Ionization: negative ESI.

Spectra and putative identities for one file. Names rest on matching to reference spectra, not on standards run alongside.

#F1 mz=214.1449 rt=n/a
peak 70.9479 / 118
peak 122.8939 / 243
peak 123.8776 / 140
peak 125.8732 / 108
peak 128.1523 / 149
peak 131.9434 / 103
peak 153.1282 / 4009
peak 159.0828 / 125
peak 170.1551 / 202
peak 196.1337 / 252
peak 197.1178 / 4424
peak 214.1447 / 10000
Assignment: Ion C11H20NO3-, likely [M-H]- of C11H21NO3; structure open. Class: Fatty Acyls.
Chance of each structure for C11H21NO3 [M-H]-: 11-amino-11-oxoundecanoic acid, NC(=O)CCCCCCCCCC(=O)O (in silico) (15%); none of these (85%)
Annotated peaks: 153.1282 = C10H17O- (CH3NO2 lost); 170.1551 = C10H20NO- (CO2 lost); 196.1337 = C11H18NO2- (H2O lost); 197.1178 = C11H17O3- (NH3 lost); 214.1447 = C11H20NO3- precursor

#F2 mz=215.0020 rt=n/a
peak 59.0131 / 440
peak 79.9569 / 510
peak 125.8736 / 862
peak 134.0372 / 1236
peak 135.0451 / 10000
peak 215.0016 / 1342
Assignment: Ion C8H7O5S-, likely [M-H]- of C8H8O5S; structure open. Class: Organic sulfuric acids and derivatives.
Chance of each structure for C8H8O5S [M-H]-: (5-ethenyl-2-hydroxyphenyl)oxidanesulfonic acid, C=Cc1ccc(O)c(OS(=O)(=O)O)c1 (25%); (4-ethenyl-2-hydroxyphenyl) hydrogen sulfate, C=Cc1ccc(OS(=O)(=O)O)c(O)c1 (in silico) (4%); none of these (71%)
Annotated peaks: 59.0131 = C2H3O2-; 134.0372 = C8H6O2-•; 135.0451 = C8H7O2- (SO3 lost); 215.0016 = C8H7O5S- precursor

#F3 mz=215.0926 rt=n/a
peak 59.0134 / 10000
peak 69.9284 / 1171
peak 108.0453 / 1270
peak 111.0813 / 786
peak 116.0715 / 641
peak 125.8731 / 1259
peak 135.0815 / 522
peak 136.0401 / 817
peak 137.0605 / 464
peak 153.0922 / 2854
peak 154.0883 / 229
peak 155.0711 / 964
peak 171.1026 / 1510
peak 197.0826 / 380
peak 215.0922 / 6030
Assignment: Composition C10H15O5-; not identified further.
Annotated peaks: 59.0134 = C2H3O2-; 111.0813 = C7H11O-; 135.0815 = C9H11O- (CH4O4 lost); 137.0605 = C8H9O2- (C2H6O3 lost); 153.0922 = C9H13O2- (CH2O3 lost); 155.0711 = C8H11O3- (C2H4O2 lost); 171.1026 = C9H15O3- (CO2 lost); 215.0922 = C10H15O5- precursor

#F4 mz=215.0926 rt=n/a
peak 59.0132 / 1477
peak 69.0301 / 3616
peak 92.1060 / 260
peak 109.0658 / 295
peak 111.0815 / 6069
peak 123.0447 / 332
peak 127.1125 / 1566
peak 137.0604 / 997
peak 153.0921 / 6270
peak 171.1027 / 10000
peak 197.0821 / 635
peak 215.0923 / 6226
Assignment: Composition C10H15O5-; not identified further.
Annotated peaks: 59.0132 = C2H3O2-; 111.0815 = C7H11O-; 127.1125 = C8H15O- (C2O4 lost); 137.0604 = C8H9O2- (C2H6O3 lost); 153.0921 = C9H13O2- (CH2O3 lost); 171.1027 = C9H15O3- (CO2 lost); 197.0821 = C10H13O4- (H2O lost); 215.0923 = C10H15O5- precursor

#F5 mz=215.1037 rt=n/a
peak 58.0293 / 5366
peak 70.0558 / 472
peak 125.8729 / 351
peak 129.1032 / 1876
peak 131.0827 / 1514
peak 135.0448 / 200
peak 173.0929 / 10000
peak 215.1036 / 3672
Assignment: [M-H]- of C9H16N2O4: 2,5-Bis(acetylamino)pentanoic acid, CC(=O)NCCCC(NC(C)=O)C(=O)O. Class: Carboxylic acids and derivatives.
Chance of each structure for C9H16N2O4 [M-H]-: 2,5-Bis(acetylamino)pentanoic acid, CC(=O)NCCCC(NC(C)=O)C(=O)O (98%); none of these (2%)
Annotated peaks: 58.0293 = C2H4NO-; 129.1032 = C6H13N2O- (C3H2O3 lost); 131.0827 = C5H11N2O2- (C4H4O2 lost); 173.0929 = C7H13N2O3- (C2H2O lost); 215.1036 = C9H15N2O4- precursor

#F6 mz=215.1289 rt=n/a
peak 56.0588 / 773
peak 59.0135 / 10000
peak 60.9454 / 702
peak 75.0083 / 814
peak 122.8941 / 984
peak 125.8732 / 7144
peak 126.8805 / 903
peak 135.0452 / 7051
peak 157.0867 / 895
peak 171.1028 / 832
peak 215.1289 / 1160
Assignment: Composition C11H19O4-; not identified further.
Annotated peaks: 59.0135 = C2H3O2-; 75.0083 = C2H3O3-; 135.0452 = C8H7O2- (C3H12O2 lost); 157.0867 = C8H13O3- (C3H6O lost); 171.1028 = C9H15O3- (C2H4O lost); 215.1289 = C11H19O4- precursor

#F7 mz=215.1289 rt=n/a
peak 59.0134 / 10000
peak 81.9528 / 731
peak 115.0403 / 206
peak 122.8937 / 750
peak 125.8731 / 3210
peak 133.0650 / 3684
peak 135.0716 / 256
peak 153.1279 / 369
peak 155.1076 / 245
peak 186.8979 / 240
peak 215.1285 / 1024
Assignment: Composition C11H19O4-; not identified further.
Annotated peaks: 59.0134 = C2H3O2-; 133.0650 = C9H9O- (C2H10O3 lost); 215.1285 = C11H19O4- precursor

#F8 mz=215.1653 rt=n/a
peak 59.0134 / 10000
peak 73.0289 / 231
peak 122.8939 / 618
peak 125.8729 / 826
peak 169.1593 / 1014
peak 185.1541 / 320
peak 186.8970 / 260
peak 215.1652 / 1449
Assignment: Composition C12H23O3-; not identified further.
Annotated peaks: 59.0134 = C2H3O2-; 169.1593 = C11H21O- (CH2O2 lost); 215.1652 = C12H23O3- precursor

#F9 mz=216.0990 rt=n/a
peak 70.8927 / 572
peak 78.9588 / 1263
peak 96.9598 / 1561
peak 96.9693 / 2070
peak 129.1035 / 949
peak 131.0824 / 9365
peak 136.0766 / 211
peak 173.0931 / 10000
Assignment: [M-H]- of C8H15N3O4: Acetylcitrulline, CC(=O)NC(CCCNC(N)=O)C(=O)O. Class: Carboxylic acids and derivatives.
Chance of each structure for C8H15N3O4 [M-H]-: Acetylcitrulline, CC(=O)NC(CCCNC(N)=O)C(=O)O (93%); none of these (7%)
Annotated peaks: 129.1035 = C6H13N2O- (C2HNO3 lost); 131.0824 = C5H11N2O2- (C3H3NO2 lost); 173.0931 = C7H13N2O3- (HNCO lost)

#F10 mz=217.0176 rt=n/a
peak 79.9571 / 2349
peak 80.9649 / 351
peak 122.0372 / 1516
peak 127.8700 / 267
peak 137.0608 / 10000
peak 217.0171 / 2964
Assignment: Ion C8H9O5S-, likely [M-H]- of C8H10O5S; structure open. Class: Organic sulfuric acids and derivatives.
Chance of each structure for C8H10O5S [M-H]-: 2-methoxy-4-methylphenol sulfate, COc1cc(C)ccc1OS(=O)(=O)O (39%); none of these (61%)
Annotated peaks: 122.0372 = C7H6O2-•; 137.0608 = C8H9O2- (SO3 lost); 217.0171 = C8H9O5S- precursor

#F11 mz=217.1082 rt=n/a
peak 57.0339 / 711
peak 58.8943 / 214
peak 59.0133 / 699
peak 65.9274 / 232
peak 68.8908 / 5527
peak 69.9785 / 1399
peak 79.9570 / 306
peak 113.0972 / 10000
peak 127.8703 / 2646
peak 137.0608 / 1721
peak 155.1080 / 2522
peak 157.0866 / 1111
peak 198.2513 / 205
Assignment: Composition C10H17O5-; not identified further.
Annotated peaks: 57.0339 = C3H5O-; 59.0133 = C2H3O2-; 113.0972 = C7H13O-; 137.0608 = C8H9O2- (C2H8O3 lost); 155.1080 = C9H15O2- (CH2O3 lost); 157.0866 = C8H13O3- (C2H4O2 lost)

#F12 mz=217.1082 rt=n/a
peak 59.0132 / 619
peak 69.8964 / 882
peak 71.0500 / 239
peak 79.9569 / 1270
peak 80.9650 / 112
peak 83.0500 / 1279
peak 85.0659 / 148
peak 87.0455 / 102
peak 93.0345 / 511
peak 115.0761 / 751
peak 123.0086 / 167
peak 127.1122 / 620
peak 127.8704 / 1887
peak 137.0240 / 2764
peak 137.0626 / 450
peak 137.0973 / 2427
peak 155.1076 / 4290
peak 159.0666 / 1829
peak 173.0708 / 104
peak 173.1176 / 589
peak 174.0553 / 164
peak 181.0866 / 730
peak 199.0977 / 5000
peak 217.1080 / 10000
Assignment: Composition C10H17O5-; not identified further.
Annotated peaks: 59.0132 = C2H3O2-; 71.0500 = C4H7O-; 83.0500 = C5H7O-; 93.0345 = C6H5O-; 115.0761 = C6H11O2-; 127.1122 = C8H15O- (C2H2O4 lost); 137.0240 = C7H5O3- (C3H12O2 lost); 137.0973 = C9H13O- (CH4O4 lost); 155.1076 = C9H15O2- (CH2O3 lost); 159.0666 = C7H11O4- (C3H6O lost); 173.1176 = C9H17O3- (CO2 lost); 181.0866 = C10H13O3- (2 H2O lost); 199.0977 = C10H15O4- (H2O lost); 217.1080 = C10H17O5- precursor

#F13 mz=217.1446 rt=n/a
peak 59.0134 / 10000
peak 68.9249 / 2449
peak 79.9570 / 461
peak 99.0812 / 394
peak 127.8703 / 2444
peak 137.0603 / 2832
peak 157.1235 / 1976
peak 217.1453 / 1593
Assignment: Composition C11H21O4-; not identified further.
Annotated peaks: 59.0134 = C2H3O2-; 137.0603 = C8H9O2- (C3H12O2 lost); 157.1235 = C9H17O2- (C2H4O2 lost); 217.1453 = C11H21O4- precursor

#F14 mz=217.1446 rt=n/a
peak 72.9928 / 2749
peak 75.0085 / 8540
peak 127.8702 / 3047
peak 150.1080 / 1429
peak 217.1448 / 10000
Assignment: Ion C11H21O4-, likely [M-H]- of C11H22O4; structure open.
Chance of each structure for C11H22O4 [M-H]-: 2,3-dihydroxyundecanoic acid, CCCCCCCCC(O)C(O)C(=O)O (28%); none of these (72%)
Annotated peaks: 72.9928 = C2HO3-; 75.0085 = C2H3O3-; 217.1448 = C11H21O4- precursor

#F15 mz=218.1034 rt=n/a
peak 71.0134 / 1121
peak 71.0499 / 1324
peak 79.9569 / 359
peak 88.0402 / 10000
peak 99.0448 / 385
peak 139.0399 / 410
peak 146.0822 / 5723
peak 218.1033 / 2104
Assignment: Level 2: pantothenic acid | C9H17NO5 | [M-H]- | CC(C)(CO)C(O)C(=O)NCCC(=O)O.
Annotated peaks: 71.0134 = C3H3O2-; 71.0499 = C4H7O-; 88.0402 = C3H6NO2-; 99.0448 = C5H7O2-; 146.0822 = C6H12NO3- (C3H4O2 lost); 218.1033 = C9H16NO5- precursor

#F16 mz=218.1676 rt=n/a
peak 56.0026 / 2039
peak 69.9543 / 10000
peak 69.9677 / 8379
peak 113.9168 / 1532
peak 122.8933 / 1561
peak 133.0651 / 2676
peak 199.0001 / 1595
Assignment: Unassigned.

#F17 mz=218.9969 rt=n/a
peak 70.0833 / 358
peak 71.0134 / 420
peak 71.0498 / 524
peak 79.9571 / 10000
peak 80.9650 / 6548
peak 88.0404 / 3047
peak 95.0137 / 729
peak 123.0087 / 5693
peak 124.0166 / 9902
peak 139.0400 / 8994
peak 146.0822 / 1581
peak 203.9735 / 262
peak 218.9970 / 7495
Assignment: Ion C7H7O6S-, likely [M-H]- of C7H8O6S; structure open. Class: Organic sulfuric acids and derivatives.
Chance of each structure for C7H8O6S [M-H]-: COc1cc(OS(=O)(=O)O)ccc1O (in silico) (13%); (4-hydroxy-2-methoxyphenyl) hydrogen sulfate, COc1cc(O)ccc1OS(=O)(=O)O (9%); 2-methylpyrogallol sulfate, COc1c(O)cccc1OS(=O)(=O)O (6%); none of these (72%)
Annotated peaks: 71.0134 = C3H3O2-; 71.0498 = C4H7O-; 80.9650 = HO3S-; 95.0137 = C5H3O2-; 124.0166 = C6H4O3-•; 139.0400 = C7H7O3- (SO3 lost); 218.9970 = C7H7O6S- precursor

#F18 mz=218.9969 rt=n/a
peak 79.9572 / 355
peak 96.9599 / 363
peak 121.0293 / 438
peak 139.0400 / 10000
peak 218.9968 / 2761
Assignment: Ion C7H7O6S-, likely [M-H]- of C7H8O6S; structure open. Class: Organic sulfuric acids and derivatives.
Annotated peaks: 121.0293 = C7H5O2- (H2O4S lost); 139.0400 = C7H7O3- (SO3 lost); 218.9968 = C7H7O6S- precursor

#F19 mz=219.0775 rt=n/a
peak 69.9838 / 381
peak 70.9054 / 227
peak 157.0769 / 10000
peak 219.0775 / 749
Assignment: Ion C11H11N2O3-, likely [M-H]- of C11H12N2O3; structure open.
Annotated peaks: 157.0769 = C10H9N2- (CH2O3 lost); 219.0775 = C11H11N2O3- precursor

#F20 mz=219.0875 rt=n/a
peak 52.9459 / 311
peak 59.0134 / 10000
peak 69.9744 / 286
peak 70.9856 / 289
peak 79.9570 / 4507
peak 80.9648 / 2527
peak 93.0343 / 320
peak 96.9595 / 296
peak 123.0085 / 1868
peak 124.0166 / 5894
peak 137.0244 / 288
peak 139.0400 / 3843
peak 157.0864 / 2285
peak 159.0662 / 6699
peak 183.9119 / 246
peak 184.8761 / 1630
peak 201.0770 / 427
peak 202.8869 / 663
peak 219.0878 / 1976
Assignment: Composition C9H15O6-; not identified further.
Annotated peaks: 59.0134 = C2H3O2-; 124.0166 = C6H4O3-•; 139.0400 = C7H7O3- (C2H8O3 lost); 157.0864 = C8H13O3- (CH2O3 lost); 159.0662 = C7H11O4- (C2H4O2 lost); 201.0770 = C9H13O5- (H2O lost); 219.0878 = C9H15O6- precursor

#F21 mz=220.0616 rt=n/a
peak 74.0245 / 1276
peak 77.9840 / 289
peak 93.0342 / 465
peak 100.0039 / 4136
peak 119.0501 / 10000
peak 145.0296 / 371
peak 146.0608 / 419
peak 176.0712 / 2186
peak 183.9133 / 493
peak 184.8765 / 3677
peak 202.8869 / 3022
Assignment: Ion C11H10NO4-, likely [M-H]- of C11H11NO4; structure open. Class: Carboxylic acids and derivatives.
Chance of each structure for C11H11NO4 [M-H]-: 2-[[(E)-3-(4-hydroxyphenyl)prop-2-enoyl]amino]acetic acid, O=C(O)CNC(=O)C=Cc1ccc(O)cc1 (45%); O=C(O)CNC(=O)C=Cc1cccc(O)c1 (in silico) (4%); none of these (51%)
Annotated peaks: 74.0245 = C2H4NO2-; 93.0342 = C6H5O-; 100.0039 = C3H2NO3-; 119.0501 = C8H7O-; 146.0608 = C9H8NO- (C2H2O3 lost); 176.0712 = C10H10NO2- (CO2 lost)

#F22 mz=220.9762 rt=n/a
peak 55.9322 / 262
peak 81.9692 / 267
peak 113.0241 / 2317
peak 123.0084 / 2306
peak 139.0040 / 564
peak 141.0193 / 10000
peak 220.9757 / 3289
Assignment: Ion C6H5O7S-, likely [M-H]- of C6H6O7S; structure open. Class: Organic sulfuric acids and derivatives.
Chance of each structure for C6H6O7S [M-H]-: O=S(=O)(O)Oc1cc(O)c(O)c(O)c1 (in silico) (6%); O=S(=O)(O)Oc1ccc(O)c(O)c1O (in silico) (6%); none of these (88%)
Annotated peaks: 113.0241 = C5H5O3-; 141.0193 = C6H5O4- (SO3 lost); 220.9757 = C6H5O7S- precursor
